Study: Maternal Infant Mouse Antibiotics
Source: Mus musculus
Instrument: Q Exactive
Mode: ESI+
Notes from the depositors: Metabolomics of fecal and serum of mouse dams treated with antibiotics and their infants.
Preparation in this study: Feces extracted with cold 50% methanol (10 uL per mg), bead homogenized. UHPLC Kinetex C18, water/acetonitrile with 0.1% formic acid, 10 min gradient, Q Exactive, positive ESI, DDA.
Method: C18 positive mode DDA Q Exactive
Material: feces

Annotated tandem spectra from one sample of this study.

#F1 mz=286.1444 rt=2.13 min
mass=55.0548, height=103 (C4H7+)
mass=72.0811, height=68 (C4H10N+)
mass=86.0966, height=30 (C5H12N+)
mass=101.0599, height=142 (C5H9O2+)
mass=128.0708, height=42 (C6H10NO2+)
mass=140.0708, height=35 (C7H10NO2+)
mass=148.0760, height=28 (C9H10NO+)
mass=186.0915, height=419 (C12H12NO+)
mass=187.0949, height=53
mass=286.1441, height=1000 (precursor)
What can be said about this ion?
Composition C17H20NO3+; not identified further.

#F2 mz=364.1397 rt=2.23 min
mass=70.0655, height=650 (C4H8N+)
mass=84.0811, height=472 (C5H10N+)
mass=120.0809, height=313 (C8H10N+)
mass=123.0442, height=897 (C7H7O2+)
mass=138.0526, height=339
mass=182.0451, height=509 (C8H8NO4+)
mass=196.0607, height=1000 (C9H10NO4+)
mass=219.0656, height=308 (C12H11O4+)
mass=236.1649, height=325
mass=267.1685, height=455
What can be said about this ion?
Tentative composition C18H22NO7+.

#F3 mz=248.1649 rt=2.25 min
mass=55.0548, height=59 (C4H7+)
mass=93.0701, height=26 (C7H9+)
mass=101.0599, height=77 (C5H9O2+)
mass=133.1013, height=31 (C10H13+)
mass=135.1170, height=111 (C10H15+)
mass=148.1123, height=317 (C10H14N+)
mass=149.1157, height=33
mass=149.1327, height=20 (C11H17+)
mass=195.1384, height=21 (C12H19O2+)
mass=248.1649, height=1000 (precursor)
What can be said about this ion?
Composition C15H22NO2+; not identified further.
